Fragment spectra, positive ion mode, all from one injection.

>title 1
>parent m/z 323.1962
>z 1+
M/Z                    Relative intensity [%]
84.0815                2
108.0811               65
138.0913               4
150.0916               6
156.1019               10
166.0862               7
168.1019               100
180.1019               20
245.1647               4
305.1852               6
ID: Ion formula probably C17H27N2O4+. Estimated probability 0.64. Observed at 187 s.
Peak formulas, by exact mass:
  180.1019: C10H14NO2+ (loss of C7H13NO2)
  168.1019: C9H14NO2+ (loss of C8H13NO2)
  166.0862: C9H12NO2+ (loss of C8H15NO2)
  156.1019: C8H14NO2+ (loss of C9H13NO2)
  150.0916: C9H12NO+ (loss of C8H15NO3)
  138.0913: C8H12NO+ (loss of C9H15NO3)
  108.0811: C7H10N+

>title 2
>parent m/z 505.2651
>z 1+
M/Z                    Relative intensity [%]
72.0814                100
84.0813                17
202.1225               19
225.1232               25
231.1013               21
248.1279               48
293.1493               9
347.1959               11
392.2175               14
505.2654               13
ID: C25H37N4O7+; most likely C25H36N4O7 as [M+H]+. No structure assigned. Estimated probability 0.93. Observed at 186 s.
Possible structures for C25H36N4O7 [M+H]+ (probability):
  0.15 CC(=O)NC(C)C(=O)NC1C(=O)NC(C(C)C)C(=O)NC(C(=O)O)Cc2ccc(cc2)OC1C(C)C (in silico)
  0.85 something else
Peak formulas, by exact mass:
  505.2654: C25H37N4O7+ precursor
  392.2175: C20H30N3O5+ (loss of C5H7NO2)
  347.1959: C19H27N2O4+ (loss of C6H10N2O3)
  293.1493: C15H21N2O4+
  248.1279: C14H18NO3+
  231.1013: C14H15O3+
  225.1232: C11H17N2O3+
  202.1225: C13H16NO+
  84.0813: C5H10N+
  72.0814: C4H10N+

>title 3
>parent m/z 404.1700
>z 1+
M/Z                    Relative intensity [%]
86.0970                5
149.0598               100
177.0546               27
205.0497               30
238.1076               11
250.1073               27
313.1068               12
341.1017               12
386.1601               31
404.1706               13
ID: Ion formula C21H26NO7+; adduct and structure open. Estimated probability 0.99. Observed at 170 s.
Peak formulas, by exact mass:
  404.1706: C21H26NO7+ precursor
  386.1601: C21H24NO6+ (loss of H2O)
  341.1017: C19H17O6+ (loss of C2H9NO)
  313.1068: C18H17O5+ (loss of C3H9NO2)
  250.1073: C13H16NO4+ (loss of C8H10O3)
  238.1076: C12H16NO4+ (loss of C9H10O3)
  205.0497: C11H9O4+ (loss of C10H17NO3)
  177.0546: C10H9O3+
  149.0598: C9H9O2+
  86.0970: C5H12N+

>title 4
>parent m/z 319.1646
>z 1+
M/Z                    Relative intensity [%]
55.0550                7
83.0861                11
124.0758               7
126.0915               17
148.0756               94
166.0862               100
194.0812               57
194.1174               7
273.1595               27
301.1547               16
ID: C17H23N2O4+; most likely C17H22N2O4 as [M+H]+. No structure assigned. Estimated probability 0.94. Observed at 188 s.
Peak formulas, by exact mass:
  301.1547: C17H21N2O3+ (loss of H2O)
  273.1595: C16H21N2O2+ (loss of CH2O2)
  194.1174: C11H16NO2+ (loss of C6H7NO2)
  194.0812: C10H12NO3+ (loss of C7H11NO)
  166.0862: C9H12NO2+ (loss of C8H11NO2)
  148.0756: C9H10NO+ (loss of C8H13NO3)
  126.0915: C7H12NO+ (loss of C10H11NO3)
  124.0758: C7H10NO+ (loss of C10H13NO3)
  83.0861: C6H11+
  55.0550: C4H7+

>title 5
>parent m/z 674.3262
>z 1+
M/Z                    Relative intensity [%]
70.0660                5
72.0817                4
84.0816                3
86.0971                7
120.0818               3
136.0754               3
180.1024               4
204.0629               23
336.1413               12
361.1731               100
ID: No annotation. Observed at 182 s.

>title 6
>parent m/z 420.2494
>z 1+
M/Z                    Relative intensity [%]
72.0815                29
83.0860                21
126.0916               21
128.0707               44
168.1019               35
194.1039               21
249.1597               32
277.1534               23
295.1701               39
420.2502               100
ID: Ion formula C22H34N3O5+; adduct and structure open. Estimated probability 0.98. Observed at 184 s.
Peak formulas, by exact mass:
  420.2502: C22H34N3O5+ precursor
  295.1701: C20H23O2+ (loss of C2H11N3O3)
  249.1597: C14H21N2O2+ (loss of C8H13NO3)
  168.1019: C9H14NO2+
  128.0707: C6H10NO2+
  126.0916: C7H12NO+
  83.0860: C6H11+
  72.0815: C4H10N+

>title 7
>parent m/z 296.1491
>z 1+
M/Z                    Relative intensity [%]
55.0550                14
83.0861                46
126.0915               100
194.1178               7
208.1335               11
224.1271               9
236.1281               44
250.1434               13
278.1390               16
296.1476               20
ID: Ion formula C15H22NO5+; adduct and structure open. Estimated probability 0.97. Observed at 181 s.
Peak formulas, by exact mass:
  296.1476: C15H22NO5+ precursor
  278.1390: C15H20NO4+ (loss of H2O)
  250.1434: C14H20NO3+ (loss of CH2O2)
  236.1281: C13H18NO3+ (loss of C2H4O2)
  208.1335: C12H18NO2+ (loss of C3H4O3)
  194.1178: C11H16NO2+ (loss of C4H6O3)
  126.0915: C7H12NO+ (loss of C8H10O4)
  83.0861: C6H11+
  55.0550: C4H7+

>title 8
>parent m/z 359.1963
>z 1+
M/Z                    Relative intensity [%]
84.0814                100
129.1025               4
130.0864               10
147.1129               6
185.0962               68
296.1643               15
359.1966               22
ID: C20H27N2O4+; most likely C20H26N2O4 as [M+H]+. No structure assigned. Estimated probability 0.97. Observed at 190 s.
Possible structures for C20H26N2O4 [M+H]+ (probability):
  0.21 COc1ccc2cc(C(C)C(=O)NC(CCCCN)C(=O)O)ccc2c1
  0.14 COc1ccc2cc(C(C)C(=O)NCCCCC(N)C(=O)O)ccc2c1
  0.65 something else
Peak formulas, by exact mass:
  359.1966: C20H27N2O4+ precursor
  296.1643: C19H22NO2+ (loss of CH5NO2)
  185.0962: C13H13O+ (loss of C7H14N2O3)
  147.1129: C6H15N2O2+
  130.0864: C6H12NO2+
  129.1025: C6H13N2O+
  84.0814: C5H10N+

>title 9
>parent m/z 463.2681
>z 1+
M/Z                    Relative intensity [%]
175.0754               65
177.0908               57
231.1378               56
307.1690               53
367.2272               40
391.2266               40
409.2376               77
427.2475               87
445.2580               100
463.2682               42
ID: Ion formula C26H39O7+; adduct and structure open. Estimated probability 0.91. Observed at 202 s.
Peak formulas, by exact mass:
  463.2682: C26H39O7+ precursor
  445.2580: C26H37O6+ (loss of H2O)
  427.2475: C26H35O5+ (loss of 2 H2O)
  409.2376: C26H33O4+ (loss of 3 H2O)
  391.2266: C26H31O3+ (loss of H8O4)
  367.2272: C24H31O3+ (loss of C2H8O4)
  231.1378: C15H19O2+
  177.0908: C11H13O2+
  175.0754: C11H11O2+

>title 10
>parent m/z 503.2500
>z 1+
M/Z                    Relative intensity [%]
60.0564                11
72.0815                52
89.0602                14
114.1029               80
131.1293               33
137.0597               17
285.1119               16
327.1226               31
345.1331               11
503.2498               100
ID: C25H35N4O7+; most likely C25H34N4O7 as [M+H]+. No structure assigned. Estimated probability 0.95. Observed at 172 s.
Peak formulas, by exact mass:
  503.2498: C25H35N4O7+ precursor
  345.1331: C19H21O6+ (loss of C6H14N4O)
  327.1226: C19H19O5+ (loss of C6H16N4O2)
  285.1119: C17H17O4+
  137.0597: C8H9O2+
  131.1293: C5H15N4+
  114.1029: C5H12N3+
  72.0815: C4H10N+

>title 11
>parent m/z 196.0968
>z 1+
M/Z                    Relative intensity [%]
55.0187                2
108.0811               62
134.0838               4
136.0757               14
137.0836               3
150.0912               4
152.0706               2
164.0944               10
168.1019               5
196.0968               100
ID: Ion formula C10H14NO3+; adduct and structure open. Estimated probability 1.00. Observed at 172 s.
Peak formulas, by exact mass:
  196.0968: C10H14NO3+ precursor
  168.1019: C9H14NO2+ (loss of CO)
  150.0912: C9H12NO+ (loss of CH2O2)
  136.0757: C8H10NO+ (loss of C2H4O2)
  108.0811: C7H10N+ (loss of C3H4O3)

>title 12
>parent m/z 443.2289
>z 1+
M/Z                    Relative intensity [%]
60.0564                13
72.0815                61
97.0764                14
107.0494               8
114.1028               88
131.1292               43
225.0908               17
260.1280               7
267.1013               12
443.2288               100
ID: C23H31N4O5+; most likely C23H30N4O5 as [M+H]+. No structure assigned. Estimated probability 0.99. Observed at 168 s.
Peak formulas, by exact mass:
  443.2288: C23H31N4O5+ precursor
  267.1013: C17H15O3+ (loss of C6H16N4O2)
  260.1280: C15H18NO3+ (loss of C8H13N3O2)
  225.0908: C15H13O2+
  131.1292: C5H15N4+
  114.1028: C5H12N3+
  107.0494: C7H7O+
  97.0764: C5H9N2+
  72.0815: C4H10N+

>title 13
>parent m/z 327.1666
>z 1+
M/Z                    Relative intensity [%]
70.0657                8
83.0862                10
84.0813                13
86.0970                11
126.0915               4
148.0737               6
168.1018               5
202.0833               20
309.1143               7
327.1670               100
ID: Ion formula C17H24N2NaO3+; adduct and structure open. This ion alone may not settle the call. Estimated probability 0.91. Observed at 186 s.
Peak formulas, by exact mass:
  327.1670: C17H24N2NaO3+ precursor
  202.0833: C10H13NNaO2+ (loss of C7H11NO)
  168.1018: C9H14NO2+ (loss of C8H10NNaO)
  148.0737: C7H11NNaO+ (loss of C10H13NO2)
  126.0915: C7H12NO+
  86.0970: C5H12N+
  84.0813: C5H10N+
  83.0862: C6H11+
  70.0657: C4H8N+

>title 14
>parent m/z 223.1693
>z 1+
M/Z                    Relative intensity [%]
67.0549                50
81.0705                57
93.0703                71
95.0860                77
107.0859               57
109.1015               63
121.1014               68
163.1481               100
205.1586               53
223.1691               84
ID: Ion formula C14H23O2+; adduct and structure open. Estimated probability 1.00. Observed at 176 s.
Peak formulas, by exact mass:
  223.1691: C14H23O2+ precursor
  205.1586: C14H21O+ (loss of H2O)
  163.1481: C12H19+ (loss of C2H4O2)
  121.1014: C9H13+ (loss of C5H10O2)
  109.1015: C8H13+ (loss of C6H10O2)
  107.0859: C8H11+ (loss of C6H12O2)
  95.0860: C7H11+ (loss of C7H12O2)
  93.0703: C7H9+ (loss of C7H14O2)
  81.0705: C6H9+ (loss of C8H14O2)
  67.0549: C5H7+ (loss of C9H16O2)

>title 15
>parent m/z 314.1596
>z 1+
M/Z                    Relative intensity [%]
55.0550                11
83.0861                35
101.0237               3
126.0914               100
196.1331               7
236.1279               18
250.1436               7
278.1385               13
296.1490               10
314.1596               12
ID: Ion formula C15H24NO6+; adduct and structure open. Class: Carboxylic acids and derivatives. Estimated probability 0.97. Observed at 181 s.
Peak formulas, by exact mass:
  314.1596: C15H24NO6+ precursor
  296.1490: C15H22NO5+ (loss of H2O)
  278.1385: C15H20NO4+ (loss of 2 H2O)
  250.1436: C14H20NO3+ (loss of CH2O2 + H2O)
  236.1279: C13H18NO3+ (loss of C2H6O3)
  196.1331: C11H18NO2+ (loss of C4H6O4)
  126.0914: C7H12NO+ (loss of C8H12O5)
  83.0861: C6H11+
  55.0550: C4H7+

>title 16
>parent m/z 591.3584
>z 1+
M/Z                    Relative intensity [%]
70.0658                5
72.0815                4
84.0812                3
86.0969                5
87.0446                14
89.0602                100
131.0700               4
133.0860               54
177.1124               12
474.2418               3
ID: Level 3: C26H54O14 | [M+H]+ | HO-PEG13-OH or isomer | OCCOCCOCCOCCOCCOCCOCCOCCOCCOCCOCCOCCOCCO. Observed at 168 s.
Peak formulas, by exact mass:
  177.1124: C8H17O4+
  133.0860: C6H13O3+
  131.0700: C6H11O3+
  89.0602: C4H9O2+
  87.0446: C4H7O2+

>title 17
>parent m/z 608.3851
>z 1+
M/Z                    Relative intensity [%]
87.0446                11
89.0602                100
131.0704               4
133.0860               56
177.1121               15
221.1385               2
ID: Tentative: HO-PEG13-OH (C26H54O14, [M+NH4]+), O(CCOCCOCCOCCO)CCOCCOCCOCCOCCOCCOCCOCCOCCO, or a close isomer. Observed at 168 s.
Peak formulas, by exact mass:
  221.1385: C10H21O5+
  177.1121: C8H17O4+
  133.0860: C6H13O3+
  89.0602: C4H9O2+
  87.0446: C4H7O2+

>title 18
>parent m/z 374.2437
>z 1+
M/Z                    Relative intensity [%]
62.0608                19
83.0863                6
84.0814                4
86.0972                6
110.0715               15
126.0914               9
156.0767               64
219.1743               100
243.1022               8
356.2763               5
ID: C21H32N3O3+; most likely C21H31N3O3 as [M+H]+. No structure assigned. Class: Carboxylic acids and derivatives. Estimated probability 0.92. Observed at 200 s.
Possible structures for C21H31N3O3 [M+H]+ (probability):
  0.20 CC(C)(C)c1cc(CNC(Cc2cnc[nH]2)C(=O)O)cc(C(C)(C)C)c1O (in silico)
  0.80 something else
Peak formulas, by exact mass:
  243.1022: C15H15O3+ (loss of C6H17N3)
  219.1743: C15H23O+ (loss of C6H9N3O2)
  156.0767: C6H10N3O2+
  126.0914: C7H12NO+
  110.0715: C5H8N3+
  86.0972: C5H12N+
  84.0814: C5H10N+
  83.0863: C6H11+
  62.0608: C2H8NO+

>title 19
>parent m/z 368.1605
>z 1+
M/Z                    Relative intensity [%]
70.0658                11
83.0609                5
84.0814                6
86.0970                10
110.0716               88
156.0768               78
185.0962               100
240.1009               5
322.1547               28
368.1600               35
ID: C20H22N3O4+; most likely C20H21N3O4 as [M+H]+. No structure assigned. Estimated probability 0.99. Observed at 181 s.
Possible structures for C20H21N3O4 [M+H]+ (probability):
  0.45 COc1ccc2cc(C(C)C(=O)NC(Cc3cnc[nH]3)C(=O)O)ccc2c1
  0.55 something else
Peak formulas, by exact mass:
  368.1600: C20H22N3O4+ precursor
  322.1547: C19H20N3O2+ (loss of CH2O2)
  185.0962: C13H13O+ (loss of C7H9N3O3)
  156.0768: C6H10N3O2+
  110.0716: C5H8N3+
  86.0970: C5H12N+
  84.0814: C5H10N+
  83.0609: C4H7N2+
  70.0658: C4H8N+

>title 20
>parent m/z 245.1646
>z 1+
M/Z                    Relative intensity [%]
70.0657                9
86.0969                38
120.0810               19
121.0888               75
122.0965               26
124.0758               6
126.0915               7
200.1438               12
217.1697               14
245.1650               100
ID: Ion formula probably C15H21N2O+. Estimated probability 0.82. Observed at 183 s.
Peak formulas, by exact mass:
  245.1650: C15H21N2O+ precursor
  217.1697: C14H21N2+ (loss of CO)
  200.1438: C14H18N+ (loss of CH3NO)
  126.0915: C7H12NO+ (loss of C8H9N)
  124.0758: C7H10NO+ (loss of C8H11N)
  122.0965: C8H12N+ (loss of C7H9NO)
  121.0888: C8H11N+•
  120.0810: C8H10N+ (loss of C7H11NO)
  86.0969: C5H12N+ (loss of C10H9NO)
  70.0657: C4H8N+ (loss of C11H13NO)

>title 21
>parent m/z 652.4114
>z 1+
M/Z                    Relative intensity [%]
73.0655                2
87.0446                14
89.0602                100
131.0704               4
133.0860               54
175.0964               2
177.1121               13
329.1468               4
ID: Formula C28H58O15, ion [M+NH4]+. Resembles HO-PEG14-OH (OCCOCCOCCOCCOCCOCCOCCOCCOCCOCCOCCOCCOCCOCCO) but not peak for peak; possibly an isomer. Observed at 171 s.
Peak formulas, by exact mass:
  177.1121: C8H17O4+
  175.0964: C8H15O4+
  133.0860: C6H13O3+
  131.0704: C6H11O3+
  89.0602: C4H9O2+
  87.0446: C4H7O2+
  73.0655: C4H9O+

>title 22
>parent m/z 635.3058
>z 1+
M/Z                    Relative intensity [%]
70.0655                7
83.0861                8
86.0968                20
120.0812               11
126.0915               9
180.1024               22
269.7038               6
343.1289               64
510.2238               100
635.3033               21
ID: C34H43N4O8+; most likely C34H42N4O8 as [M+H]+. No structure assigned. Class: Tetrapyrroles and derivatives. Estimated probability 0.92. Observed at 202 s.
Peak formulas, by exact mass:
  635.3033: C34H43N4O8+ precursor
  510.2238: C27H32N3O7+ (loss of C7H11NO)
  343.1289: C18H19N2O5+
  180.1024: C10H14NO2+
  126.0915: C7H12NO+
  120.0812: C8H10N+
  86.0968: C5H12N+
  83.0861: C6H11+
  70.0655: C4H8N+

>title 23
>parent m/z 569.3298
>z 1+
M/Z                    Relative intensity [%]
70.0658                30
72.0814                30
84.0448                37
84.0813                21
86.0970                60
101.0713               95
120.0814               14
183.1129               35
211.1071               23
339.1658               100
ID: C26H45N6O8+; most likely C26H44N6O8 as [M+H]+. No structure assigned. Class: Polypeptides. Estimated probability 0.92. Observed at 179 s.
Possible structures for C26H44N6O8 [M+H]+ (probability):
  0.06 CCC(C)C(NC(=O)C(CCC(N)=O)NC(=O)C(NC(=O)C1CCC(=O)N1)C(C)C)C(=O)NC(C(=O)O)C(C)C (in silico)
  0.05 CC(C)CC(NC(=O)C(CCC(N)=O)NC(=O)C(NC(=O)C1CCC(=O)N1)C(C)C)C(=O)NC(C(=O)O)C(C)C (in silico)
  0.89 something else
Peak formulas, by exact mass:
  339.1658: C15H23N4O5+
  211.1071: C8H13N5O2+•
  183.1129: C9H15N2O2+
  120.0814: C8H10N+
  101.0713: C4H9N2O+
  86.0970: C5H12N+
  84.0813: C5H10N+
  84.0448: C4H6NO+
  72.0814: C4H10N+
  70.0658: C4H8N+

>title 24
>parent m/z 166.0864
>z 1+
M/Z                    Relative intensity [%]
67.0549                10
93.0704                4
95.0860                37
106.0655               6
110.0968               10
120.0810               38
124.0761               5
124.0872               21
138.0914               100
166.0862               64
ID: Ion formula C9H12NO2+; adduct and structure open. Estimated probability 1.00. Observed at 180 s.
Peak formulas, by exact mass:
  166.0862: C9H12NO2+ precursor
  138.0914: C8H12NO+ (loss of CO)
  124.0761: C7H10NO+ (loss of C2H2O)
  120.0810: C8H10N+ (loss of CH2O2)
  110.0968: C7H12N+ (loss of C2O2)
  106.0655: C7H8N+ (loss of C2H4O2)
  95.0860: C7H11+ (loss of C2HNO2)
  67.0549: C5H7+ (loss of C4H5NO2)

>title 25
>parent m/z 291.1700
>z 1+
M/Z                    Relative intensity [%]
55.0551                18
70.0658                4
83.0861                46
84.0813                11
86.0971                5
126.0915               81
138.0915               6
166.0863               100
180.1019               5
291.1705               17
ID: Ion formula probably C16H23N2O3+. Estimated probability 0.68. Observed at 171 s.
Peak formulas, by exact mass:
  291.1705: C16H23N2O3+ precursor
  180.1019: C10H14NO2+ (loss of C6H9NO)
  166.0863: C9H12NO2+ (loss of C7H11NO)
  138.0915: C8H12NO+ (loss of C8H11NO2)
  126.0915: C7H12NO+ (loss of C9H11NO2)
  86.0971: C5H12N+
  84.0813: C5H10N+
  83.0861: C6H11+
  70.0658: C4H8N+
  55.0551: C4H7+

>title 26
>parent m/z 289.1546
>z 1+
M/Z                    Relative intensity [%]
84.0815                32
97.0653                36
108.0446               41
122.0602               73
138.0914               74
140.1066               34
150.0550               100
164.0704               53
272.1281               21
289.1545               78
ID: Ion formula C16H21N2O3+; adduct and structure open. Estimated probability 0.99. Observed at 189 s.
Peak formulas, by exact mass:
  289.1545: C16H21N2O3+ precursor
  272.1281: C16H18NO3+ (loss of NH3)
  164.0704: C9H10NO2+ (loss of C7H11NO)
  150.0550: C8H8NO2+ (loss of C8H13NO)
  140.1066: C8H14NO+ (loss of C8H7NO2)
  138.0914: C8H12NO+ (loss of C8H9NO2)
  122.0602: C7H8NO+ (loss of C9H13NO2)
  108.0446: C6H6NO+ (loss of C10H15NO2)
  97.0653: C6H9O+ (loss of C10H12N2O2)
  84.0815: C5H10N+

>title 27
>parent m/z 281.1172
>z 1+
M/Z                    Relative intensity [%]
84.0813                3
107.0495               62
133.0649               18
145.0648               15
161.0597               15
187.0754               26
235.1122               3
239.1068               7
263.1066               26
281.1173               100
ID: Ion formula C18H17O3+; adduct and structure open. Estimated probability 1.00. Observed at 179 s.
Peak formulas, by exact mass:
  281.1173: C18H17O3+ precursor
  263.1066: C18H15O2+ (loss of H2O)
  239.1068: C16H15O2+ (loss of C2H2O)
  235.1122: C17H15O+ (loss of CH2O2)
  187.0754: C12H11O2+ (loss of C6H6O)
  161.0597: C10H9O2+ (loss of C8H8O)
  145.0648: C10H9O+ (loss of C8H8O2)
  133.0649: C9H9O+ (loss of C9H8O2)
  107.0495: C7H7O+ (loss of C11H10O2)

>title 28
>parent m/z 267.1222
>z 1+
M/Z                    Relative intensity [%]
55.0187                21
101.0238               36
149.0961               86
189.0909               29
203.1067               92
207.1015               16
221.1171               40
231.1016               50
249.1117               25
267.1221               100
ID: Ion formula probably C14H19O5+. Estimated probability 0.79. Observed at 192 s.
Peak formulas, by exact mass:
  267.1221: C14H19O5+ precursor
  249.1117: C14H17O4+ (loss of H2O)
  231.1016: C14H15O3+ (loss of 2 H2O)
  221.1171: C13H17O3+ (loss of CH2O2)
  207.1015: C12H15O3+ (loss of C2H4O2)
  203.1067: C13H15O2+ (loss of CH2O2 + H2O)
  189.0909: C12H13O2+ (loss of C2H6O3)
  149.0961: C10H13O+ (loss of C4H6O4)
  101.0238: C4H5O3+ (loss of C10H14O2)
  55.0187: C3H3O+

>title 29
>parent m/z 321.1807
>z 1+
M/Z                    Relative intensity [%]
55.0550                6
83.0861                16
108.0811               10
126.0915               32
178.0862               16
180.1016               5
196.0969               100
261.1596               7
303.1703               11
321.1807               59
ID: Ion formula probably C17H25N2O4+. Estimated probability 0.81. Observed at 171 s.
Peak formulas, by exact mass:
  321.1807: C17H25N2O4+ precursor
  303.1703: C17H23N2O3+ (loss of H2O)
  261.1596: C15H21N2O2+ (loss of C2H4O2)
  196.0969: C10H14NO3+ (loss of C7H11NO)
  180.1016: C10H14NO2+ (loss of C7H11NO2)
  178.0862: C10H12NO2+ (loss of C7H13NO2)
  126.0915: C7H12NO+ (loss of C10H13NO3)
  108.0811: C7H10N+
  83.0861: C6H11+
  55.0550: C4H7+

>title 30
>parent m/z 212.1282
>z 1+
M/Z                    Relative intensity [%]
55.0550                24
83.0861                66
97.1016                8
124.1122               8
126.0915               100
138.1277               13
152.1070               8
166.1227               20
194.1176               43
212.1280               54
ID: Ion formula C11H18NO3+; adduct and structure open. Estimated probability 1.00. Observed at 180 s.
Peak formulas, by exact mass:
  212.1280: C11H18NO3+ precursor
  194.1176: C11H16NO2+ (loss of H2O)
  166.1227: C10H16NO+ (loss of CH2O2)
  152.1070: C9H14NO+ (loss of C2H4O2)
  138.1277: C9H16N+ (loss of C2H2O3)
  126.0915: C7H12NO+ (loss of C4H6O2)
  124.1122: C8H14N+ (loss of C3H4O3)
  97.1016: C7H13+ (loss of C4H5NO3)
  83.0861: C6H11+ (loss of C5H7NO3)
  55.0550: C4H7+ (loss of C7H11NO3)

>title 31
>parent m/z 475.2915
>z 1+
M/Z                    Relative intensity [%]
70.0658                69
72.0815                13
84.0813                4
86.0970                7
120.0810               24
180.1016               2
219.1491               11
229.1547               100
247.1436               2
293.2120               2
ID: Ion formula C25H39N4O5+; adduct and structure open. Class: Polypeptides. Estimated probability 1.00. Observed at 183 s.
Peak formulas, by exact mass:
  229.1547: C11H21N2O3+
  219.1491: C13H19N2O+
  120.0810: C8H10N+
  86.0970: C5H12N+
  72.0815: C4H10N+
  70.0658: C4H8N+

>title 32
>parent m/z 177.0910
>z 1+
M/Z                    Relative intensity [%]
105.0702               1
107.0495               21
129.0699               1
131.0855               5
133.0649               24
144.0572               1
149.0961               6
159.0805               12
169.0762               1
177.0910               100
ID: Ion formula C11H13O2+; adduct and structure open. Estimated probability 1.00. Observed at 197 s.
Peak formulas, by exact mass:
  177.0910: C11H13O2+ precursor
  159.0805: C11H11O+ (loss of H2O)
  149.0961: C10H13O+ (loss of CO)
  133.0649: C9H9O+ (loss of C2H4O)
  131.0855: C10H11+ (loss of CH2O2)
  107.0495: C7H7O+ (loss of C4H6O)
  105.0702: C8H9+ (loss of C3H4O2)

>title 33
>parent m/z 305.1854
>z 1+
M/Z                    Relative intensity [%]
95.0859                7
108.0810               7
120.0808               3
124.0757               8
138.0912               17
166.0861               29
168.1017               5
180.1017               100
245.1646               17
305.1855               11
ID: Ion formula C17H25N2O3+; adduct and structure open. Estimated probability 0.98. Observed at 186 s.
Peak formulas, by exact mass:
  305.1855: C17H25N2O3+ precursor
  245.1646: C15H21N2O+ (loss of C2H4O2)
  180.1017: C10H14NO2+ (loss of C7H11NO)
  168.1017: C9H14NO2+ (loss of C8H11NO)
  166.0861: C9H12NO2+ (loss of C8H13NO)
  138.0912: C8H12NO+ (loss of C9H13NO2)
  124.0757: C7H10NO+ (loss of C10H15NO2)
  108.0810: C7H10N+ (loss of C10H15NO3)
  95.0859: C7H11+

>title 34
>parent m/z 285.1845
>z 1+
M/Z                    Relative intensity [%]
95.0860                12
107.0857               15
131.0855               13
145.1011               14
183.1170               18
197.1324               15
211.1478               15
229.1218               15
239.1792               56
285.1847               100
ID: Ion formula C19H25O2+; adduct and structure open. Estimated probability 1.00. Observed at 199 s.
Peak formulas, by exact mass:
  285.1847: C19H25O2+ precursor
  239.1792: C18H23+ (loss of CH2O2)
  229.1218: C15H17O2+ (loss of C4H8)
  211.1478: C16H19+ (loss of C3H6O2)
  197.1324: C15H17+ (loss of C4H8O2)
  183.1170: C14H15+ (loss of C5H10O2)
  145.1011: C11H13+ (loss of C8H12O2)
  131.0855: C10H11+ (loss of C9H14O2)
  107.0857: C8H11+ (loss of C11H14O2)
  95.0860: C7H11+ (loss of C12H14O2)

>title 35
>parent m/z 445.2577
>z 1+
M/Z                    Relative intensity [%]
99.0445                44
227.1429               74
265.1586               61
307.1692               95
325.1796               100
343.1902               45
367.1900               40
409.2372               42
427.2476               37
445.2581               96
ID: Ion formula probably C26H37O6+. Estimated probability 0.74. Observed at 202 s.
Peak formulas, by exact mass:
  445.2581: C26H37O6+ precursor
  427.2476: C26H35O5+ (loss of H2O)
  409.2372: C26H33O4+ (loss of 2 H2O)
  367.1900: C23H27O4+ (loss of C3H10O2)
  343.1902: C21H27O4+ (loss of C5H10O2)
  325.1796: C21H25O3+ (loss of C5H12O3)
  265.1586: C19H21O+ (loss of C7H16O5)
  227.1429: C16H19O+
  99.0445: C5H7O2+

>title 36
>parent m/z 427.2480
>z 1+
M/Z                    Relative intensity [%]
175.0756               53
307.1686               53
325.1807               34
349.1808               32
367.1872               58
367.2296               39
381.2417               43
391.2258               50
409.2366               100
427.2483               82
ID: Ion formula C26H35O5+; adduct and structure open. Estimated probability 1.00. Observed at 203 s.
Possible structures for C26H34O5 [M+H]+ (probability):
  0.08 CC1(C)OC(=O)C=CC2(C)C1CC(O)C1(C)C2CCC2(C)C(c3ccoc3)CC(=O)C21
  0.04 Dihydro-7-desacetyldeoxygedunin, CC1(C)C(=O)CCC2(C)C1CC(O)C1(C)C3=CC(=O)OC(c4ccoc4)C3(C)CCC21
  0.88 something else
Peak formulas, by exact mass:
  427.2483: C26H35O5+ precursor
  409.2366: C26H33O4+ (loss of H2O)
  381.2417: C25H33O3+ (loss of CH2O2)
  349.1808: C23H25O3+ (loss of C3H10O2)
  325.1807: C21H25O3+ (loss of C5H10O2)
  307.1686: C21H23O2+ (loss of C5H12O3)
  175.0756: C11H11O2+

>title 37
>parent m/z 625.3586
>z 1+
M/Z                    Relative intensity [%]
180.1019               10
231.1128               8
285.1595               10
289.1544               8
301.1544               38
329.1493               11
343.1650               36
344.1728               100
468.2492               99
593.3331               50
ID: C34H49N4O7+; most likely C34H48N4O7 as [M+H]+. No structure assigned. Class: Tetrapyrroles and derivatives. Estimated probability 0.98. Observed at 202 s.
Peak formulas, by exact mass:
  593.3331: C33H45N4O6+ (loss of CH4O)
  468.2492: C26H34N3O5+ (loss of C8H15NO2)
  344.1728: C19H24N2O4+•
  343.1650: C19H23N2O4+
  329.1493: C18H21N2O4+
  301.1544: C17H21N2O3+
  289.1544: C16H21N2O3+
  285.1595: C17H21N2O2+
  231.1128: C13H15N2O2+
  180.1019: C10H14NO2+

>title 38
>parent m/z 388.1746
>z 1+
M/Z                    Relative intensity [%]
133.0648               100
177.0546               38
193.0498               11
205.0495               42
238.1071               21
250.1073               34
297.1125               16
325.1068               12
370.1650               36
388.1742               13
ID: Ion formula probably C21H26NO6+. Estimated probability 0.79. Observed at 191 s.
Peak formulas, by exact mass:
  388.1742: C21H26NO6+ precursor
  370.1650: C21H24NO5+ (loss of H2O)
  325.1068: C19H17O5+ (loss of C2H9NO)
  297.1125: C18H17O4+ (loss of C3H9NO2)
  250.1073: C13H16NO4+ (loss of C8H10O2)
  238.1071: C12H16NO4+ (loss of C9H10O2)
  205.0495: C11H9O4+ (loss of C10H17NO2)
  193.0498: C10H9O4+ (loss of C11H17NO2)
  177.0546: C10H9O3+
  133.0648: C9H9O+

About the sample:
Organism: Homo sapiens
Mass spectrometer: Q Exactive
Method: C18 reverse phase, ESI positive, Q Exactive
Extract: methanol-water (1:1)
Treatment: anti-inflammatory diet
Clinical group: rheumatoid arthritis
Material: feces
Time: visit T1
Project: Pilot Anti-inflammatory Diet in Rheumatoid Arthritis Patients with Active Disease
